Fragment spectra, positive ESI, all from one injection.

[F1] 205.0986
146.060=11 C9H8NO+ (loss of C2H5NO),159.094=5,170.059=5 C11H8NO+ (loss of H2O + NH3),188.071=100 C11H10NO2+ (loss of NH3),189.075=13,205.098=30 C11H13N2O2+ (precursor)
-> Tryptophan, C11H12N2O2, [M+H]+, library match (level 2). SMILES NC(Cc1c[nH]c2ccccc12)C(=O)O The spectrum does not separate it from O=C(O)CNCc1c[nH]c2ccccc12. RT = 1.8 min

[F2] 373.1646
95.081=3,122.036=3,137.060=100 C8H9O2+,138.063=17,163.077=7,177.092=34,179.071=50 C10H11O3+,180.071=3,278.104=3,355.152=5 C21H23O5+ (loss of H2O)
-> Best ion formula, uncertain: C21H25O6+. Another ion of the same compound would help confirm this. Confidence 0.87. RT = 4.9 min

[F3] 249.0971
97.104=9,111.009=20 C5H3O3+,115.039=16 C5H7O3+,129.020=9,133.048=10 C5H9O4+,134.054=5,139.001=53,140.008=6,141.079=3,157.013=37,157.050=100 C7H9O4+ (loss of C3H8O3),158.016=10,158.049=15,159.060=7,175.060=25 C7H11O5+ (loss of C3H6O2),185.044=62 C8H9O5+ (loss of C2H8O2),203.056=34 C8H11O6+ (loss of C2H6O),203.094=24,205.070=8 C8H13O6+ (loss of C2H4O),219.073=7,232.057=6
-> Likely formula C10H16O7 ([M+H]+, ion C10H17O7+). Confidence 0.97. RT = 2.8 min.
Candidates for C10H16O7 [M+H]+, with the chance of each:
  5-ethoxy-3-ethoxycarbonyl-3-hydroxy-5-oxopentanoic acid, CCOC(=O)CC(O)(CC(=O)O)C(=O)OCC (30%)
  CCOC(=O)CC(O)(CC(=O)OCC)C(=O)O (29%)
  2-ethoxy-2-(2-ethoxy-2-oxoethyl)butanedioic acid, CCOC(=O)CC(CC(=O)O)(OCC)C(=O)O (5%)
  none of these (36%)

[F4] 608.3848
87.043=4 C4H7O2+,89.057=4,133.085=23 C6H13O3+,177.111=15 C8H17O4+,201.067=2,221.141=5 C13H19NO2+•,222.144=2,267.158=3 C15H23O4+,283.176=3 C12H27O7+,321.939=3,354.858=2,358.148=1,364.936=2,401.103=4,422.087=1,426.094=4,444.166=2,493.134=2,503.295=3,505.042=2,519.142=3,565.264=4,571.346=2,591.363=24 C26H55O14+ (loss of NH3),592.365=11,593.370=5,606.268=3,608.388=100 C26H58NO14+ (precursor)
-> The ion is C26H58NO14+. Confidence 0.97. RT = 3.1 min

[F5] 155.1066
96.086=25,109.101=22 C8H13+ (loss of CH2O2),113.097=33 C7H13O+ (loss of C2H2O),119.081=4,137.054=17,137.097=47 C9H13O+ (loss of H2O),155.105=100 C9H15O2+ (precursor)
-> Likely formula C9H14O2 ([M+H]+, ion C9H15O2+). Confidence 0.97. RT = 3.7 min.
Candidates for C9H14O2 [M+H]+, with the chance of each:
  4-Oxo-2-nonenal, CCCCCC(=O)C=CC=O (33%)
  5-butyl-3-methylideneoxolan-2-one, C=C1CC(CCCC)OC1=O (5%)
  5,5-diethyl-3-methylideneoxolan-2-one, C=C1CC(CC)(CC)OC1=O (5%)
  5-tert-butyl-3-methylideneoxolan-2-one, C=C1CC(C(C)(C)C)OC1=O (4%)
  none of these (53%)

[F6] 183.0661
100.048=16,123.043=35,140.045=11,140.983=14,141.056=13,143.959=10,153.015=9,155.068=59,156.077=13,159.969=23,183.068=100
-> Unassigned. RT = 2.8 min

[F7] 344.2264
89.058=23,177.112=5 C8H17O4+ (piece *CCOCCOCCOCCO),229.118=6,283.164=5,327.200=100 C14H31O8+ (loss of NH3),328.198=11 C13H30NO8+ (loss of CH4),344.226=10 C14H34NO8+ (precursor)
-> Best structure, with high confidence: heptaethylene glycol, OCCOCCOCCOCCOCCOCCOCCO (C14H30O8, [M+NH4]+). Confidence 0.94. RT = 2.5 min.
Candidates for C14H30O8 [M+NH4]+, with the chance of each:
  heptaethylene glycol, OCCOCCOCCOCCOCCOCCOCCO (94%)
  none of these (6%)

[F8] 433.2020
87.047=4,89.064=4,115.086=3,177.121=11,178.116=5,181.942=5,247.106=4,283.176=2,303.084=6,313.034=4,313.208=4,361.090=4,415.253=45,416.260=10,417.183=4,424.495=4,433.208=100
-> Unknown. RT = 2.6 min

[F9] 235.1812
86.097=13 C5H12N+,87.097=1,98.971=1,173.116=1,208.054=1,235.181=100 C14H23N2O+ (precursor)
-> Likely formula C14H22N2O ([M+H]+, ion C14H23N2O+). Confidence 0.92. RT = 2.3 min

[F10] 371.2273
89.059=19 C4H9O2+,90.062=8,133.085=21 C6H13O3+,177.112=16 C8H17O4+,203.031=7,218.968=8,221.140=10 C10H21O5+,265.161=8,313.142=8,327.198=9,346.861=5,354.206=6,371.229=100 C16H35O9+ (precursor)
-> The ion is C16H35O9+. Confidence 0.99. RT = 2.6 min

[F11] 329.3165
268.264=100 C17H34NO+ (loss of C2H7NO),269.267=21,329.317=57 C19H41N2O2+ (precursor)
-> Likely formula C19H40N2O2 ([M+H]+, ion C19H41N2O2+). Confidence 0.96. RT = 5.3 min.
Candidates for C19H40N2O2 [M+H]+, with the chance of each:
  N,N-dimethyl-3-(tetradecanoylamino)propan-1-amine oxide, CCCCCCCCCCCCCC(=O)NCCC[N+](C)(C)[O-] (46%)
  none of these (54%)

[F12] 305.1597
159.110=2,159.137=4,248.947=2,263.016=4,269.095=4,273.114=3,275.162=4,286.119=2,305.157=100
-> Unassigned. RT = 2.3 min

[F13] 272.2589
121.110=7,224.239=10 C15H30N+ (loss of CH4O2),236.240=3,237.236=3,240.232=5 C15H30NO+ (loss of CH4O),245.062=5,254.246=100 C16H32NO+ (loss of H2O),255.248=12,272.257=21 C16H34NO2+ (precursor)
-> Likely formula C16H33NO2 ([M+H]+, ion C16H34NO2+). Confidence 0.98. RT = 5.0 min

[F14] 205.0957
144.084=5,146.061=16 C9H8NO+ (loss of C2H5NO),159.094=5,170.064=7,188.072=100 C11H10NO2+ (loss of NH3),189.073=10,205.099=18 C11H13N2O2+ (precursor)
-> [M+H]+, C11H12N2O2, NC(Cc1c[nH]c2ccccc12)C(=O)O, Tryptophan [level 2] Could also be O=C(O)CNCc1c[nH]c2ccccc12. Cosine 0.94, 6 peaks. RT = 1.8 min

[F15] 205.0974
144.085=3,146.059=12 C9H8NO+ (loss of C2H5NO),159.090=4 C10H11N2+ (loss of CH2O2),188.071=100 C11H10NO2+ (loss of NH3),189.073=6,205.097=21 C11H13N2O2+ (precursor)
-> Tryptophan, C11H12N2O2, [M+H]+, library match (level 2). SMILES c1ccc2[nH]cc(CC(N)C(=O)O)c2c1 The spectrum does not separate it from O=C(O)CNCc1c[nH]c2ccccc12. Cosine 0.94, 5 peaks. RT = 1.8 min

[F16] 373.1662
137.060=100 C8H9O2+ (piece *Cc1ccc(O)c(OC)c1),163.076=11 C10H11O2+,177.090=57 C11H13O2+,179.071=29 C10H11O3+ (piece *C(=O)CCc1ccc(O)c(OC)c1),180.079=4,183.103=4,212.999=4,231.109=4,252.055=3,328.259=3,355.148=12,355.180=3,355.223=3
-> C21H24O6, seen as [M+H]+. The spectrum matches Tetrahydrocurcumin, COc1cc(CCC(=O)CC(=O)CCc2ccc(O)c(OC)c2)ccc1O (MSI level 2). Stereochemistry is not determined. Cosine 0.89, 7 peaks. RT = 4.9 min

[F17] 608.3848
89.059=7 C4H9O2+,133.088=16,134.087=3,175.099=5 C11H13NO+•,177.112=17 C8H17O4+,217.108=6 C10H17O5+,221.140=9 C13H19NO2+•,222.140=3 C17H18+•,246.926=3,265.092=3 C10H17O8+,265.171=3,284.183=3,285.033=3,353.214=3,395.996=2,397.249=2,405.124=3,415.143=1,447.248=3,457.139=1,485.302=2,547.335=2 C24H51O13+ (loss of C2H7NO),591.358=32 C26H55O14+ (loss of NH3),592.368=10,593.364=1,605.369=4,606.237=1,608.386=100 C26H58NO14+ (precursor)
-> The ion is C26H58NO14+. Confidence 1.00. RT = 3.0 min

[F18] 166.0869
103.055=5 C8H7+ (loss of CH5NO2),107.049=4 C7H7O+ (loss of C2H5NO),120.081=76 C8H10N+ (loss of CH2O2),121.083=10,131.048=3 C9H7O+ (loss of H2O + NH3),149.059=4 C9H9O2+ (loss of NH3),166.087=100 C9H12NO2+ (precursor)
-> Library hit: Phenylalanine; C9H11NO2; [M+H]+; NC(Cc1ccccc1)C(=O)O. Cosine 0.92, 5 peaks. RT = 0.9 min

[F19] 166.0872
84.960=2,103.050=3,120.081=56 C8H10N+ (loss of CH2O2),121.085=12,131.050=5,142.981=2,149.057=3,166.086=100 C9H12NO2+ (precursor)
-> Level 2: Phenylalanine | C9H11NO2 | [M+H]+ | OC(=O)C(N)Cc1ccccc1 Stereochemistry is not determined. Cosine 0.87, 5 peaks. RT = 0.8 min

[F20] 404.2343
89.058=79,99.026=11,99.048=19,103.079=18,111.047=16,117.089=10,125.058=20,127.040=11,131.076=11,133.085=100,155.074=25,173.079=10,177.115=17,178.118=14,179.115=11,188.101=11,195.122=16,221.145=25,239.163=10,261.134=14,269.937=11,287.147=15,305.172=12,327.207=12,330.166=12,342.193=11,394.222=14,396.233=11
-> No annotation. RT = 3.3 min

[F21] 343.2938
240.232=100 C15H30NO+,241.236=14,242.239=3,343.297=22 C19H39N2O3+ (precursor)
-> The ion is C19H39N2O3+. Confidence 1.00. RT = 4.7 min

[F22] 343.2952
240.233=100 C15H30NO+,241.238=14,242.240=3,343.296=14 C19H39N2O3+ (precursor)
-> The ion is C19H39N2O3+. Confidence 1.00. RT = 4.7 min

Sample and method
Species: Homo sapiens
Mass spectrometer: maXis
Preparation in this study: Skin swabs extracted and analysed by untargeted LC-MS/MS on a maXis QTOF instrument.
Clinical group: psoriasis
Material: skin swab
Project: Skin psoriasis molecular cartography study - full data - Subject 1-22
Keywords: Skin, Psoriasis
